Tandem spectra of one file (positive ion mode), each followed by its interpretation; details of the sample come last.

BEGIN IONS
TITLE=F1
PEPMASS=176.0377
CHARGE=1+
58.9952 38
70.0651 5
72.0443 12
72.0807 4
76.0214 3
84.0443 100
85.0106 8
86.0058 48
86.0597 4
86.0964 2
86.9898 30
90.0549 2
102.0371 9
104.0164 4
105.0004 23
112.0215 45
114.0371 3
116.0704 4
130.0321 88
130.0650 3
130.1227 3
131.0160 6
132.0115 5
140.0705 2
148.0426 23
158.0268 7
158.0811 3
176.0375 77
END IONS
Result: The ion is C6H10NO3S+. Class: Carboxylic acids and derivatives. Estimated probability 0.99. It comes off at 68 s.
Peaks: 176.0375 precursor; 158.0268 C6H8NO2S+ (loss of H2O); 148.0426 C5H10NO2S+ (loss of CO); 132.0115 C4H6NO2S+ (loss of C2H4O); 131.0160 C5H7O2S+ (loss of CH3NO); 130.0321 C5H8NOS+ (loss of CH2O2); 112.0215 C5H6NS+ (loss of CH2O2 + H2O); 105.0004 C3H5O2S+ (loss of C3H5NO); 104.0164 C3H6NOS+ (loss of C3H4O2); 102.0371 C4H8NS+ (loss of C2H2O3); 86.9898 C3H3OS+ (loss of C3H7NO2); 86.0597 C4H8NO+ (loss of C2H2O2S); 86.0058 C3H4NS+ (loss of C3H6O3); 85.0106 C4H5S+ (loss of C2H5NO3); 84.0443 C4H6NO+ (loss of C2H4O2S); 72.0807 C4H10N+; 72.0443 C3H6NO+; 70.0651 C4H8N+; 58.9952 C2H3S+

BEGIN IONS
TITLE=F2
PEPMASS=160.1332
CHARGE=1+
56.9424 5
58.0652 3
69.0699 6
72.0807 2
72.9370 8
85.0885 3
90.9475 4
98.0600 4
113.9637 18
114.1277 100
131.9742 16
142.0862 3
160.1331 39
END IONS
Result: The ion is C8H18NO2+. Class: Carboxylic acids and derivatives. Estimated probability 0.98. It comes off at 75 s.
Peaks: 160.1331 precursor; 114.1277 C7H16N+ (loss of CH2O2); 69.0699 C5H9+ (loss of C3H9NO2)

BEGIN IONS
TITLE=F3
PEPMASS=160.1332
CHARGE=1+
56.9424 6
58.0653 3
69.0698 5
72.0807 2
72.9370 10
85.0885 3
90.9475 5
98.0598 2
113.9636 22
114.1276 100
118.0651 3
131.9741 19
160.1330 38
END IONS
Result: The ion is C8H18NO2+. Estimated probability 0.98. It comes off at 79 s.
Peaks: 160.1330 precursor; 114.1276 C7H16N+ (loss of CH2O2); 69.0698 C5H9+ (loss of C3H9NO2)

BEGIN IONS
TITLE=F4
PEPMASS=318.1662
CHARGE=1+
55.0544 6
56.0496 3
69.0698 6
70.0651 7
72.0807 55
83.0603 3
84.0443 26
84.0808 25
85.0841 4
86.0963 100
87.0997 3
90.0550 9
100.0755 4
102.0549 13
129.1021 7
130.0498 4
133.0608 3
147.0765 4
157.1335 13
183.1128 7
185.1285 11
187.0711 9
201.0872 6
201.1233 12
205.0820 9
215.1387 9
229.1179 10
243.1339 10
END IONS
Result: C13H24N3O6+; most likely C13H23N3O6 as [M+H]+. No structure assigned. Estimated probability 0.99. It comes off at 69 s.
Peaks: 243.1339 C11H19N2O4+ (loss of C2H5NO2); 229.1179 C10H17N2O4+ (loss of C3H7NO2); 215.1387 C10H19N2O3+; 205.0820 C7H13N2O5+; 201.1233 C9H17N2O3+; 201.0872 C8H13N2O4+; 187.0711 C7H11N2O4+; 185.1285 C9H17N2O2+; 183.1128 C9H15N2O2+; 157.1335 C8H17N2O+; 147.0765 C5H11N2O3+; 130.0498 C5H8NO3+; 129.1021 C6H13N2O+; 102.0549 C4H8NO2+; 100.0755 C5H10NO+; 90.0550 C3H8NO2+; 86.0963 C5H12N+; 84.0808 C5H10N+; 84.0443 C4H6NO+; 72.0807 C4H10N+; 70.0651 C4H8N+; 69.0698 C5H9+; 55.0544 C4H7+

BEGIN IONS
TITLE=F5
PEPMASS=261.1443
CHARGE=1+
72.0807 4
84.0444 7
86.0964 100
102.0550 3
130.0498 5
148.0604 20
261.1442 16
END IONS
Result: C11H20N2O5, seen as [M+H]+. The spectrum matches Leu-Glu, CC(C)CC(N)C(=O)NC(CCC(=O)O)C(=O)O (MSI level 2). Ambiguous: Isoleucylglutamate (CCC(C)C(N)C(=O)NC(CCC(=O)O)C(=O)O) fits too. Belongs to Organic acids and derivatives / Carboxylic acids and derivatives. It comes off at 68 s.
Peaks: 261.1442 precursor; 148.0604 C5H10NO4+; 130.0498 C5H8NO3+; 102.0550 C4H8NO2+; 86.0964 C5H12N+; 84.0444 C4H6NO+; 72.0807 C4H10N+

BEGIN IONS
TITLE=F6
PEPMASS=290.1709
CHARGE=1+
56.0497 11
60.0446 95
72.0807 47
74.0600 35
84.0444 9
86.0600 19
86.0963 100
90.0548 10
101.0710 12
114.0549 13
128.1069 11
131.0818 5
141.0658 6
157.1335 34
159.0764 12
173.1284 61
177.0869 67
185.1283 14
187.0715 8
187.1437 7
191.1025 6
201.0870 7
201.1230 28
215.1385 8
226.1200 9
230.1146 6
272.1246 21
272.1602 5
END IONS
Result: C12H24N3O5+; most likely C12H23N3O5 as [M+H]+. No structure assigned. Estimated probability 1.00. It comes off at 68 s.
Candidates for C12H23N3O5 [M+H]+, with the chance of each: Leu-Ser-Ala, CC(C)CC(N)C(=O)NC(CO)C(=O)NC(C)C(=O)O (10%); Leu-Ala-Ser, CC(C)CC(N)C(=O)NC(C)C(=O)NC(CO)C(=O)O (6%); Ile-Ala-Ser, CCC(C)C(N)C(=O)NC(C)C(=O)NC(CO)C(=O)O (4%); Ile-Ser-Ala, CCC(C)C(N)C(=O)NC(CO)C(=O)NC(C)C(=O)O (3%); none of these (77%)
Peaks: 272.1602 C12H22N3O4+ (loss of H2O); 215.1385 C10H19N2O3+ (loss of C2H5NO2); 201.1230 C9H17N2O3+ (loss of C3H7NO2); 201.0870 C8H13N2O4+ (loss of C4H11NO); 191.1025 C7H15N2O4+ (loss of C5H9NO); 187.1437 C9H19N2O2+; 187.0715 C7H11N2O4+; 185.1283 C9H17N2O2+; 177.0869 C6H13N2O4+; 173.1284 C8H17N2O2+; 159.0764 C6H11N2O3+; 157.1335 C8H17N2O+; 141.0658 C6H9N2O2+; 131.0818 C5H11N2O2+; 128.1069 C7H14NO+; 114.0549 C5H8NO2+; 101.0710 C4H9N2O+; 90.0548 C3H8NO2+; 86.0963 C5H12N+; 86.0600 C4H8NO+; 84.0444 C4H6NO+; 74.0600 C3H8NO+; 72.0807 C4H10N+; 60.0446 C2H6NO+; 56.0497 C3H6N+

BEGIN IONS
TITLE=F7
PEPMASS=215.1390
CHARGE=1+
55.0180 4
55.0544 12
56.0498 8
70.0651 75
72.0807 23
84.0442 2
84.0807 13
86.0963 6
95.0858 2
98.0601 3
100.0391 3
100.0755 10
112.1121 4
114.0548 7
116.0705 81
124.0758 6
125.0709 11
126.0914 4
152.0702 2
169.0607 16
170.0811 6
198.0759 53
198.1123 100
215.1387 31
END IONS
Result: C10H19N2O3+; most likely C10H18N2O3 as [M+H]+. No structure assigned. Class: Carboxylic acids and derivatives. Estimated probability 0.98. It comes off at 75 s.
Candidates for C10H18N2O3 [M+H]+, with the chance of each: 1-(5-aminopentanoyl)pyrrolidine-2-carboxylic acid, NCCCCC(=O)N1CCCC1C(=O)O (in silico) (19%); none of these (81%)
Peaks: 215.1387 precursor; 198.1123 C10H16NO3+ (loss of NH3); 170.0811 C8H12NO3+ (loss of C2H7N); 126.0914 C7H12NO+ (loss of C3H7NO2); 125.0709 C6H9N2O+ (loss of C4H10O2); 124.0758 C7H10NO+ (loss of C3H9NO2); 116.0705 C5H10NO2+ (loss of C5H9NO); 114.0548 C5H8NO2+; 112.1121 C7H14N+; 100.0755 C5H10NO+; 86.0963 C5H12N+; 84.0807 C5H10N+; 72.0807 C4H10N+; 70.0651 C4H8N+; 56.0498 C3H6N+; 55.0544 C4H7+

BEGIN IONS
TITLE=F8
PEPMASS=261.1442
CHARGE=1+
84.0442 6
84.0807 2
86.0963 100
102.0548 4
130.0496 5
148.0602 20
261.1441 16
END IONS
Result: [M+H]+, C11H20N2O5, CC(C)CC(N)C(=O)NC(CCC(=O)O)C(=O)O, Leu-Glu [level 2] The isomer Isoleucylglutamate (CCC(C)C(N)C(=O)NC(CCC(=O)O)C(=O)O) fits about as well. Belongs to Organic acids and derivatives / Carboxylic acids and derivatives. It comes off at 71 s.
Peaks: 261.1441 precursor; 148.0602 C5H10NO4+; 130.0496 C5H8NO3+; 102.0548 C4H8NO2+; 86.0963 C5H12N+; 84.0807 C5H10N+; 84.0442 C4H6NO+

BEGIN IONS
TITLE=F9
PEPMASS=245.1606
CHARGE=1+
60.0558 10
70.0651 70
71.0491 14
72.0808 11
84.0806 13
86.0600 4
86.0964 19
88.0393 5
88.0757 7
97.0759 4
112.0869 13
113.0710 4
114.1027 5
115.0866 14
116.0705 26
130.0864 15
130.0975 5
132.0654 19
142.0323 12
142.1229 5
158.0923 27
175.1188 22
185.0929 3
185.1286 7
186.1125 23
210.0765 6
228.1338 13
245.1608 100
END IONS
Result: Tentative: C4:0 N-Acyl Arginine (C10H20N4O3, [M+H]+), CCCC(=O)NC(CCCN=C(N)N)C(=O)O, or a close isomer. It comes off at 79 s.
Peaks: 245.1608 precursor; 228.1338 C10H18N3O3+ (loss of NH3); 186.1125 C9H16NO3+ (loss of CH5N3); 185.1286 C9H17N2O2+ (loss of CH4N2O); 175.1188 C6H15N4O2+ (loss of C4H6O); 158.0923 C6H12N3O2+ (loss of C4H9NO); 142.1229 C8H16NO+; 130.0975 C5H12N3O+; 116.0705 C5H10NO2+; 115.0866 C5H11N2O+; 114.1027 C5H12N3+; 113.0710 C5H9N2O+; 112.0869 C5H10N3+; 97.0759 C5H9N2+; 88.0757 C4H10NO+; 72.0808 C4H10N+; 71.0491 C4H7O+; 70.0651 C4H8N+

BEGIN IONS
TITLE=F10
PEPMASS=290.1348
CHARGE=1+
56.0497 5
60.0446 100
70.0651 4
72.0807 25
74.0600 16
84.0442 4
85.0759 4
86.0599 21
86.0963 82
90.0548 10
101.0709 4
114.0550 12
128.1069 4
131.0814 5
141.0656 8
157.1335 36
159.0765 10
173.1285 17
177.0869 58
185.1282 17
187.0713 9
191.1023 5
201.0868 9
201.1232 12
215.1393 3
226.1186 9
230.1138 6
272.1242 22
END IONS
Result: C11H20N3O6+; most likely C11H19N3O6 as [M+H]+. No structure assigned. Class: Polypeptides. Estimated probability 0.99. It comes off at 69 s.
Candidates for C11H19N3O6 [M+H]+, with the chance of each: CC(=O)NC(C)C(=O)NC(CO)C(=O)NC(C)C(=O)O (in silico) (22%); none of these (78%)
Peaks: 272.1242 C11H18N3O5+ (loss of H2O); 230.1138 C9H16N3O4+ (loss of C2H4O2); 226.1186 C10H16N3O3+ (loss of CH2O2 + H2O); 201.1232 C9H17N2O3+ (loss of C2H3NO3); 201.0868 C8H13N2O4+ (loss of C3H7NO2); 191.1023 C7H15N2O4+ (loss of C4H5NO2); 187.0713 C7H11N2O4+; 185.1282 C9H17N2O2+; 177.0869 C6H13N2O4+; 173.1285 C8H17N2O2+; 159.0765 C6H11N2O3+; 157.1335 C8H17N2O+; 141.0656 C6H9N2O2+; 131.0814 C5H11N2O2+; 128.1069 C7H14NO+; 114.0550 C5H8NO2+; 90.0548 C3H8NO2+; 86.0963 C5H12N+; 86.0599 C4H8NO+; 85.0759 C4H9N2+; 84.0442 C4H6NO+; 74.0600 C3H8NO+; 72.0807 C4H10N+; 60.0446 C2H6NO+; 56.0497 C3H6N+

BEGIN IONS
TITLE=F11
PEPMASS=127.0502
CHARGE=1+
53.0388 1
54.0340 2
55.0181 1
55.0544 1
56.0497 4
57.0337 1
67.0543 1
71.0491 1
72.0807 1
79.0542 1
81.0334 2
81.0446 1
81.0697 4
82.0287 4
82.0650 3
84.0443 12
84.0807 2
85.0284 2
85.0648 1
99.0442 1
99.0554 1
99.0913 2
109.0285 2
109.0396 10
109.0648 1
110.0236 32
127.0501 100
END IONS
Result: [M+H]+ of C5H6N2O2. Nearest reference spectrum Thymine, Cc1cnc(O)nc1O; the fit is partial, so an isomer is as likely. Class: Organoheterocyclic compounds > Diazines. It comes off at 79 s.
Peaks: 127.0501 precursor; 110.0236 C5H4NO2+ (loss of NH3); 109.0396 C5H5N2O+ (loss of H2O); 84.0443 C4H6NO+ (loss of HNCO); 82.0287 C4H4NO+ (loss of CH3NO); 81.0446 C4H5N2+ (loss of CH2O2); 56.0497 C3H6N+ (loss of C2HNO2); 54.0340 C3H4N+ (loss of C2H3NO2)

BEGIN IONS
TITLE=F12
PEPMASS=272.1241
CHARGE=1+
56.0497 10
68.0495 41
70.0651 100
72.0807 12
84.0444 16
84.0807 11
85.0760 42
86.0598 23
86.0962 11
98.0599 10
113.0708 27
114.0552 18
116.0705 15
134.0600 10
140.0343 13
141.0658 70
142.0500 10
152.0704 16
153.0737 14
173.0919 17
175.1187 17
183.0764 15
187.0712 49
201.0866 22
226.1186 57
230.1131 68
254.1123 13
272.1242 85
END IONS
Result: The ion is C11H18N3O5+. Estimated probability 0.98. It comes off at 74 s.
Peaks: 272.1242 precursor; 254.1123 C11H16N3O4+ (loss of H2O); 230.1131 C9H16N3O4+ (loss of C2H2O); 226.1186 C10H16N3O3+ (loss of CH2O2); 201.0866 C8H13N2O4+ (loss of C3H5NO); 187.0712 C7H11N2O4+ (loss of C4H7NO); 183.0764 C8H11N2O3+ (loss of C3H7NO2); 173.0919 C7H13N2O3+ (loss of C4H5NO2); 152.0704 C8H10NO2+; 142.0500 C6H8NO3+; 141.0658 C6H9N2O2+; 140.0343 C6H6NO3+; 134.0600 C8H8NO+; 116.0705 C5H10NO2+; 114.0552 C5H8NO2+; 113.0708 C5H9N2O+; 98.0599 C5H8NO+; 86.0962 C5H12N+; 86.0598 C4H8NO+; 85.0760 C4H9N2+; 84.0807 C5H10N+; 84.0444 C4H6NO+; 72.0807 C4H10N+; 70.0651 C4H8N+; 68.0495 C4H6N+; 56.0497 C3H6N+

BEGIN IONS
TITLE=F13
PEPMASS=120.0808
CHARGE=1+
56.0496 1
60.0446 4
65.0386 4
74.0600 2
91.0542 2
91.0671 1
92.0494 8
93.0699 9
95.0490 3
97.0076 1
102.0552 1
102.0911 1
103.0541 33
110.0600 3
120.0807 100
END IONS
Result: The ion is C8H10N+. Class: Organonitrogen compounds. Possibly formed in the source. Estimated probability 1.00. It comes off at 77 s.
Peaks: 120.0807 precursor; 103.0541 C8H7+ (loss of NH3); 93.0699 C7H9+ (loss of HCN); 92.0494 C6H6N+ (loss of C2H4); 91.0542 C7H7+ (loss of CH3N); 65.0386 C5H5+ (loss of C3H5N)

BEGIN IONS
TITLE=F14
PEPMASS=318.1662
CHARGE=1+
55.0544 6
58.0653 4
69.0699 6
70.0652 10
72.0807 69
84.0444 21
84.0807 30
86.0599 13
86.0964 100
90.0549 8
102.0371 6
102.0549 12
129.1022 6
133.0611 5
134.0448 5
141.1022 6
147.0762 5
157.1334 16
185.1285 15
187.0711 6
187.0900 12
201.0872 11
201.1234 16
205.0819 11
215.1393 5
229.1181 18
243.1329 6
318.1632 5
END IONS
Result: C13H24N3O6+; most likely C13H23N3O6 as [M+H]+. No structure assigned. Estimated probability 0.98. It comes off at 73 s.
Peaks: 318.1632 precursor; 243.1329 C11H19N2O4+ (loss of C2H5NO2); 229.1181 C10H17N2O4+ (loss of C3H7NO2); 215.1393 C10H19N2O3+; 205.0819 C7H13N2O5+; 201.1234 C9H17N2O3+; 201.0872 C8H13N2O4+; 187.0711 C7H11N2O4+; 185.1285 C9H17N2O2+; 157.1334 C8H17N2O+; 147.0762 C5H11N2O3+; 141.1022 C7H13N2O+; 134.0448 C4H8NO4+; 133.0611 C4H9N2O3+; 129.1022 C6H13N2O+; 102.0549 C4H8NO2+; 90.0549 C3H8NO2+; 86.0964 C5H12N+; 86.0599 C4H8NO+; 84.0807 C5H10N+; 84.0444 C4H6NO+; 72.0807 C4H10N+; 70.0652 C4H8N+; 69.0699 C5H9+; 58.0653 C3H8N+; 55.0544 C4H7+

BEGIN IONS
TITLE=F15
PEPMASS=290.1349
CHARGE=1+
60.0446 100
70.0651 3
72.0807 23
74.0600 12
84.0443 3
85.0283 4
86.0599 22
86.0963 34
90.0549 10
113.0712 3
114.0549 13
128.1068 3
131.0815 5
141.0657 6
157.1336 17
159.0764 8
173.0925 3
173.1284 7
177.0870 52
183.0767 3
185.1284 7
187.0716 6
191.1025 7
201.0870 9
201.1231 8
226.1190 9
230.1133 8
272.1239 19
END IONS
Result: C11H20N3O6+; most likely C11H19N3O6 as [M+H]+. No structure assigned. Estimated probability 1.00. It comes off at 73 s.
Candidates for C11H19N3O6 [M+H]+, with the chance of each: CC(=O)NC(C)C(=O)NC(CO)C(=O)NC(C)C(=O)O (in silico) (22%); none of these (78%)
Peaks: 272.1239 C11H18N3O5+ (loss of H2O); 230.1133 C9H16N3O4+ (loss of C2H4O2); 226.1190 C10H16N3O3+ (loss of CH2O2 + H2O); 201.1231 C9H17N2O3+ (loss of C2H3NO3); 201.0870 C8H13N2O4+ (loss of C3H7NO2); 191.1025 C7H15N2O4+ (loss of C4H5NO2); 187.0716 C7H11N2O4+; 185.1284 C9H17N2O2+; 177.0870 C6H13N2O4+; 173.1284 C8H17N2O2+; 159.0764 C6H11N2O3+; 157.1336 C8H17N2O+; 141.0657 C6H9N2O2+; 131.0815 C5H11N2O2+; 114.0549 C5H8NO2+; 90.0549 C3H8NO2+; 86.0963 C5H12N+; 86.0599 C4H8NO+; 85.0283 C4H5O2+; 74.0600 C3H8NO+; 72.0807 C4H10N+; 60.0446 C2H6NO+

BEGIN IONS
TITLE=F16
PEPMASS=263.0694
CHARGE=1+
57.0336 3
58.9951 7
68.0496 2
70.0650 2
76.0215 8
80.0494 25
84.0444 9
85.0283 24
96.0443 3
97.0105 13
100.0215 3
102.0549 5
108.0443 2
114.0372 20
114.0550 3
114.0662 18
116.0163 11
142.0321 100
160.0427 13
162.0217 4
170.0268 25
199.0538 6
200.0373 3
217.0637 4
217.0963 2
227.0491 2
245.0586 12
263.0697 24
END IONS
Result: The ion is C9H15N2O5S+. Class: Carboxylic acids and derivatives. Estimated probability 0.99. It comes off at 77 s.
Candidates for C9H16N2O6S [M+H-H2O]+, with the chance of each: O=C(O)CCC(O)NC(CS)C(=O)NCC(=O)O (in silico) (16%); none of these (84%)
Peaks: 263.0697 precursor; 245.0586 C9H13N2O4S+ (loss of H2O); 217.0637 C8H13N2O3S+ (loss of CH2O2); 199.0538 C8H11N2O2S+ (loss of CH2O2 + H2O); 170.0268 C7H8NO2S+ (loss of C2H7NO3); 160.0427 C6H10NO2S+; 142.0321 C6H8NOS+; 116.0163 C4H6NOS+; 114.0372 C5H8NS+; 102.0549 C4H8NO2+; 97.0105 C5H5S+; 85.0283 C4H5O2+; 84.0444 C4H6NO+; 80.0494 C5H6N+; 76.0215 C2H6NS+; 58.9951 C2H3S+

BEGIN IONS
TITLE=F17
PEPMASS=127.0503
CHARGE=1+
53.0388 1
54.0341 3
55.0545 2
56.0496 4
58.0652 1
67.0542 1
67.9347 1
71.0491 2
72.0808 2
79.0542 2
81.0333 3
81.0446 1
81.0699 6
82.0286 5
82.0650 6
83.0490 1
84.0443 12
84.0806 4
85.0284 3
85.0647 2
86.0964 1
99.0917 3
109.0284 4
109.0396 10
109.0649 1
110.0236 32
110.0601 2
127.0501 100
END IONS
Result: Formula C5H6N2O2, ion [M+H]+. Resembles Thymine (Cc1cnc(O)nc1O) but not peak for peak; possibly an isomer. Class: Diazines. It comes off at 75 s.
Peaks: 127.0501 precursor; 110.0236 C5H4NO2+ (loss of NH3); 109.0396 C5H5N2O+ (loss of H2O); 84.0443 C4H6NO+ (loss of HNCO); 82.0286 C4H4NO+ (loss of CH3NO); 81.0446 C4H5N2+ (loss of CH2O2); 56.0496 C3H6N+ (loss of C2HNO2); 54.0341 C3H4N+ (loss of C2H3NO2)

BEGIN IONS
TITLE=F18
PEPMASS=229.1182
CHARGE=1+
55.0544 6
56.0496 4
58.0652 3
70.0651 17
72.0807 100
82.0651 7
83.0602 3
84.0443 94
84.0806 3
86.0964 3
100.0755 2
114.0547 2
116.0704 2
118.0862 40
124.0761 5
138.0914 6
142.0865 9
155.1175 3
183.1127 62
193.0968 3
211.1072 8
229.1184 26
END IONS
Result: The ion is C10H17N2O4+. Estimated probability 1.00. It comes off at 64 s.
Peaks: 229.1184 precursor; 211.1072 C10H15N2O3+ (loss of H2O); 183.1127 C9H15N2O2+ (loss of CH2O2); 142.0865 C7H12NO2+ (loss of C3H5NO2); 138.0914 C8H12NO+ (loss of C2H5NO3); 124.0761 C7H10NO+; 118.0862 C5H12NO2+; 84.0443 C4H6NO+; 82.0651 C5H8N+; 72.0807 C4H10N+; 70.0651 C4H8N+; 56.0496 C3H6N+; 55.0544 C4H7+

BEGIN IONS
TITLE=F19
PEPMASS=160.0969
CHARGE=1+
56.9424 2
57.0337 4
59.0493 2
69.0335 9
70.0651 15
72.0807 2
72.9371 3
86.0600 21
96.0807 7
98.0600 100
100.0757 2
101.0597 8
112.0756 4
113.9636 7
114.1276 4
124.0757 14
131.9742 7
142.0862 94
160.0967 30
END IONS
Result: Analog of N-methyldeoxynojirimycin (CN1CC(O)C(O)C(O)C1CO); mass difference -18.0106, -H2O. That gives C7H14NO3+. The formula is firmer than the structure. It comes off at 67 s.
Peaks: 160.0967 precursor; 142.0862 C7H12NO2+ (loss of H2O); 124.0757 C7H10NO+ (loss of 2 H2O); 112.0756 C6H10NO+ (loss of CH4O2); 100.0757 C5H10NO+ (loss of C2H4O2); 98.0600 C5H8NO+ (loss of C2H6O2); 96.0807 C6H10N+ (loss of CH2O2 + H2O); 86.0600 C4H8NO+ (loss of C3H6O2); 72.0807 C4H10N+ (loss of C3H4O3); 70.0651 C4H8N+ (loss of C3H6O3); 69.0335 C4H5O+ (loss of C3H9NO2); 57.0337 C3H5O+

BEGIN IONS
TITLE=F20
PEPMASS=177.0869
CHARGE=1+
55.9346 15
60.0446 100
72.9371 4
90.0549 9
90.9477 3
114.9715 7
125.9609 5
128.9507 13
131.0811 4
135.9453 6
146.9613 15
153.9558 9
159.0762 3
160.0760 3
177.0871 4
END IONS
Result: The ion is C6H13N2O4+. Class: Carboxylic acids and derivatives. Possibly formed in the source. Estimated probability 0.99. It comes off at 79 s.
Peaks: 177.0871 precursor; 131.0811 C5H11N2O2+ (loss of CH2O2); 90.0549 C3H8NO2+ (loss of C3H5NO2); 60.0446 C2H6NO+

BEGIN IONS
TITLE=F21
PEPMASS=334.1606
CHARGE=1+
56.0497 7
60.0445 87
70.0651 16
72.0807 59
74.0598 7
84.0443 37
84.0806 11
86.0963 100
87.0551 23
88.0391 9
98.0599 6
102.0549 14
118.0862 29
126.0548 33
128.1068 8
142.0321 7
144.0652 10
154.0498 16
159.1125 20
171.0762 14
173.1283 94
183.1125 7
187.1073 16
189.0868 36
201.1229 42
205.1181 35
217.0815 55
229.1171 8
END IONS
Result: C13H24N3O7+; most likely C13H23N3O7 as [M+H]+. No structure assigned. Estimated probability 0.96. It comes off at 78 s.
Peaks: 217.0815 C8H13N2O5+; 205.1181 C8H17N2O4+; 201.1229 C9H17N2O3+; 189.0868 C7H13N2O4+; 187.1073 C8H15N2O3+; 183.1125 C9H15N2O2+; 173.1283 C8H17N2O2+; 171.0762 C7H11N2O3+; 159.1125 C7H15N2O2+; 154.0498 C7H8NO3+; 144.0652 C6H10NO3+; 128.1068 C7H14NO+; 126.0548 C6H8NO2+; 118.0862 C5H12NO2+; 102.0549 C4H8NO2+; 98.0599 C5H8NO+; 88.0391 C3H6NO2+; 87.0551 C3H7N2O+; 86.0963 C5H12N+; 84.0806 C5H10N+; 84.0443 C4H6NO+; 74.0598 C3H8NO+; 72.0807 C4H10N+; 70.0651 C4H8N+; 60.0445 C2H6NO+; 56.0497 C3H6N+

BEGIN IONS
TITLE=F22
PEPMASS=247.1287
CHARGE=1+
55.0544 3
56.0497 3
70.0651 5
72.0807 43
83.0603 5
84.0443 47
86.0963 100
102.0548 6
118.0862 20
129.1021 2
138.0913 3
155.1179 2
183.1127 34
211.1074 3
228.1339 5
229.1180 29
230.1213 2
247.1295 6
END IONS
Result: C10H19N2O5+; most likely C10H18N2O5 as [M+H]+. No structure assigned. Estimated probability 0.99. It comes off at 64 s.
Candidates for C10H18N2O5 [M+H]+, with the chance of each: Ile-Asp, CCC(C)C(N)C(=O)NC(CC(=O)O)C(=O)O (14%); Leu-Asp, CC(C)CC(N)C(=O)NC(CC(=O)O)C(=O)O (12%); Asp-Ile, CCC(C)C(NC(=O)C(N)CC(=O)O)C(=O)O (3%); none of these (71%)
Peaks: 247.1295 precursor; 229.1180 C10H17N2O4+ (loss of H2O); 183.1127 C9H15N2O2+ (loss of CH2O2 + H2O); 118.0862 C5H12NO2+; 102.0548 C4H8NO2+; 86.0963 C5H12N+; 84.0443 C4H6NO+; 83.0603 C4H7N2+; 72.0807 C4H10N+; 70.0651 C4H8N+

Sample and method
Source: Mus musculus
Mass spectrometer: Q Exactive
Study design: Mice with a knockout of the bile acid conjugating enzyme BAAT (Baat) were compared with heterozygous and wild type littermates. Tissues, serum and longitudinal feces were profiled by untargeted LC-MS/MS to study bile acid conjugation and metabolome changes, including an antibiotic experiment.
Extract: 70% methanol
Material: cecum
Data set: BAAT knockout mouse metabolome
Tags: Mouse, bile acid, BAAT
